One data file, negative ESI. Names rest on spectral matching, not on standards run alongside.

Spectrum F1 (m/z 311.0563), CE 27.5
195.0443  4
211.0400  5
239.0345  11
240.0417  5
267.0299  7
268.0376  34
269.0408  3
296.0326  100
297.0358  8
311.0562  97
Likely formula C17H12O6 ([M-H]-, ion C17H11O6-). (p = 1.00).
Annotated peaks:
311.0562: precursor
268.0376: C15H8O5-•
211.0400: C13H7O3-
195.0443: C13H7O2-

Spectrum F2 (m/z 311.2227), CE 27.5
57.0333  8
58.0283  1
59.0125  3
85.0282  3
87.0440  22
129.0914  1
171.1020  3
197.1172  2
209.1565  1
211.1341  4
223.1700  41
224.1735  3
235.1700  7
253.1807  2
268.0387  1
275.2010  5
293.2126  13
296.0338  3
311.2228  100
Composition C18H31O4-; not identified further. Class: Fatty Acyls. (p = 1.00).
Annotated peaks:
311.2228: precursor
293.2126: C18H29O3- (loss of H2O)
275.2010: C18H27O2- (loss of 2 H2O)
253.1807: C15H25O3- (loss of C3H6O)
235.1700: C15H23O2- (loss of C3H8O2)
223.1700: C14H23O2- (loss of C4H8O2)
211.1341: C12H19O3-
171.1020: C9H15O3-

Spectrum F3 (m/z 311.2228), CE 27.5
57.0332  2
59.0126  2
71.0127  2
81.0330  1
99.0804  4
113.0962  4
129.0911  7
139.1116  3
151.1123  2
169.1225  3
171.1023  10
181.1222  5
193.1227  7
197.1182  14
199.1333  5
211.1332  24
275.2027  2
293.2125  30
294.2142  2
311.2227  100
Likely formula C18H32O4 ([M-H]-, ion C18H31O4-). (p = 0.99).
Ranked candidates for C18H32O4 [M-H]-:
CCCCCC1OC1CC1OC1CCCCCCCC(=O)O (0.16)
other (0.84)
Annotated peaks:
311.2227: precursor
293.2125: C18H29O3- (loss of H2O)
275.2027: C18H27O2- (loss of 2 H2O)
211.1332: C12H19O3-
199.1333: C11H19O3-
197.1182: C11H17O3-
193.1227: C12H17O2-
171.1023: C9H15O3-
169.1225: C10H17O2-
151.1123: C10H15O-

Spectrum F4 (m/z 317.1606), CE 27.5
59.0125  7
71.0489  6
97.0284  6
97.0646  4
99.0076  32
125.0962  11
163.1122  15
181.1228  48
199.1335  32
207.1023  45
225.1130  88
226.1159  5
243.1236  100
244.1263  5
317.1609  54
Composition C15H25O7-; not identified further. (p = 1.00).
Annotated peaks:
317.1609: precursor
243.1236: C12H19O5- (loss of C3H6O2)
225.1130: C12H17O4- (loss of C3H8O3)
207.1023: C12H15O3-
199.1335: C11H19O3-
181.1228: C11H17O2-
163.1122: C11H15O-

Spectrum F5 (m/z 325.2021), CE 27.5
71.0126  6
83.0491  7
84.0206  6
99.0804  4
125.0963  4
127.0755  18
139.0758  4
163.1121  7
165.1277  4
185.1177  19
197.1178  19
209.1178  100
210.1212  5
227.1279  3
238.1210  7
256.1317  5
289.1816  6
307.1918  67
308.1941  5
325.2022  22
Likely formula C18H30O5 ([M-H]-, ion C18H29O5-). (p = 0.99).
Annotated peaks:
325.2022: precursor
307.1918: C18H27O4- (loss of H2O)
289.1816: C18H25O3- (loss of 2 H2O)
209.1178: C12H17O3-
197.1178: C11H17O3-
185.1177: C10H17O3-
165.1277: C11H17O-
163.1121: C11H15O-

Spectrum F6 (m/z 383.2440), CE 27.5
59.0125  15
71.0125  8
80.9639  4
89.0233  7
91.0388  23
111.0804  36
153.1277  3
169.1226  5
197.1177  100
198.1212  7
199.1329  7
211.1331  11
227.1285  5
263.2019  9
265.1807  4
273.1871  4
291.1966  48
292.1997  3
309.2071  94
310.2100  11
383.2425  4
Composition C21H35O6-; not identified further. (p = 0.98).
Annotated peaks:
383.2425: precursor
309.2071: C18H29O4- (loss of C3H6O2)
291.1966: C18H27O3- (loss of C3H8O3)
273.1871: C18H25O2-
265.1807: C16H25O3-
263.2019: C17H27O2-
227.1285: C12H19O4-
211.1331: C12H19O3-
197.1177: C11H17O3-
169.1226: C10H17O2-

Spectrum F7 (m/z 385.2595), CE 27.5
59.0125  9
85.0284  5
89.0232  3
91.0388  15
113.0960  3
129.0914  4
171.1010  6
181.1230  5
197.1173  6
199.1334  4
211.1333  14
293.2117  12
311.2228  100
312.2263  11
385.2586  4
Composition C21H37O6-; not identified further. (p = 1.00).
Annotated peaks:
385.2586: precursor
311.2228: C18H31O4- (loss of C3H6O2)
293.2117: C18H29O3- (loss of C3H8O3)
211.1333: C12H19O3-
199.1334: C11H19O3-
181.1230: C11H17O2-
129.0914: C7H13O2-

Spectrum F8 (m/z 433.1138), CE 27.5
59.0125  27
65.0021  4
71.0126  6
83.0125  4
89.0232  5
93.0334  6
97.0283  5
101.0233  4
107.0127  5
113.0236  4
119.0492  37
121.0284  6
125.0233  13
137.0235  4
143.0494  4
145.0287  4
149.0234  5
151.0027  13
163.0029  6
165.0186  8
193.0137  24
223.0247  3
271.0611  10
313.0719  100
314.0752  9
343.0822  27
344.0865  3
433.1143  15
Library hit: Hemiphloin; C21H22O10; [M-H]-; O=C1CC(c2ccc(O)cc2)Oc2cc(O)c(C3OC(CO)C(O)C(O)C3O)c(O)c21. Class: Phenylpropanoids and polyketides > Flavonoids.
Annotated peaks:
433.1143: precursor
343.0822: C18H15O7- (loss of C3H6O3)
313.0719: C17H13O6-
271.0611: C15H11O5- from *c1c(O)cc2c(c1O)C(=O)CC(c1ccc(O)cc1)O2
223.0247: C10H7O6-
193.0137: C9H5O5-
165.0186: C8H5O4-
145.0287: C9H5O2-
143.0494: C10H7O-
137.0235: C7H5O3-

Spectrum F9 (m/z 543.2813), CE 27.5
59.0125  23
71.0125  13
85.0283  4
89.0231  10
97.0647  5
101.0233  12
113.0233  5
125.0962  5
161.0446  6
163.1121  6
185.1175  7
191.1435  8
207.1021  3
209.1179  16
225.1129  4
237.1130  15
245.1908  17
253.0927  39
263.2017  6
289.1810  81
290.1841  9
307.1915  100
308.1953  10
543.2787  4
Composition C27H43O11-; not identified further. (p = 0.99).
Annotated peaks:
543.2787: precursor
307.1915: C18H27O4-
289.1810: C18H25O3-
263.2017: C17H27O2-
253.0927: C9H17O8-
245.1908: C17H25O-
237.1130: C13H17O4-
209.1179: C12H17O3-
191.1435: C13H19O-
185.1175: C10H17O3-
163.1121: C11H15O-
161.0446: C6H9O5-

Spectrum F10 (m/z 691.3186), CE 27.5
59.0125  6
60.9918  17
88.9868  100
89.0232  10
Unassigned.

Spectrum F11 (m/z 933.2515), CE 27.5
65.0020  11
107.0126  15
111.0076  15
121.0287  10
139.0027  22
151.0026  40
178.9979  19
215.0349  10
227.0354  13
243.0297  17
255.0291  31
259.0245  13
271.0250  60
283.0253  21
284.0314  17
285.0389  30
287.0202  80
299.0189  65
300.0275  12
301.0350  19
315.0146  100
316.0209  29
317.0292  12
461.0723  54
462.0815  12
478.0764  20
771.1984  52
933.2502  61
Likely formula C39H50O26 ([M-H]-, ion C39H49O26-). Class: Flavonoids. (p = 0.97).
Annotated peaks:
933.2502: precursor
771.1984: C33H39O21-
478.0764: C21H18O13-•
462.0815: C21H18O12-•
461.0723: C21H17O12-
301.0350: C15H9O7-
300.0275: C15H8O7-•
259.0245: C13H7O6-
243.0297: C13H7O5-
227.0354: C13H7O4-
215.0349: C12H7O4-
121.0287: C7H5O2-

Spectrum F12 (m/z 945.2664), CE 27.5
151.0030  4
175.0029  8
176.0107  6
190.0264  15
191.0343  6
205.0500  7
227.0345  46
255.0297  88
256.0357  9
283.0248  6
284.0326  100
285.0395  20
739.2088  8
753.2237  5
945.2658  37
Likely formula C44H50O23 ([M-H]-, ion C44H49O23-). Class: Flavonoids. (p = 0.94).
Ranked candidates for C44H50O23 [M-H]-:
COc1cc(C=CC(=O)OC2C(C)OC(OC3C(Oc4c(-c5ccc(O)cc5)oc5cc(O)cc(O)c5c4=O)OC(COC4OC(C)C(O)C(O)C4O)C(O)C3O)C(O)C2O)cc(OC)c1O (in silico) (0.13)
COc1cc(C=CC(=O)OC2C(OCC3OC(Oc4c(-c5ccc(O)cc5)oc5cc(O)cc(O)c5c4=O)C(OC4OC(C)C(O)C(O)C4O)C(O)C3O)OC(C)C(O)C2O)cc(OC)c1O (in silico) (0.07)
COc1cc(C=CC(=O)OCC2OC(Oc3c(-c4ccc(O)cc4)oc4cc(OC5OC(C)C(O)C(O)C5O)cc(O)c4c3=O)C(OC3OC(C)C(O)C(O)C3O)C(O)C2O)cc(OC)c1O (0.07)
other (0.73)
Annotated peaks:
945.2658: precursor
753.2237: C34H41O19-
739.2088: C33H39O19-
284.0326: C15H8O6-•
227.0345: C13H7O4-
205.0500: C11H9O4-
191.0343: C10H7O4-
190.0264: C10H6O4-•

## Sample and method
Organism listed for the study: Sesbania cannabina
MS platform: Q Exactive
Data set: Reference metabolome of Sesbania cannabina, several tissues, redundant spectra removed
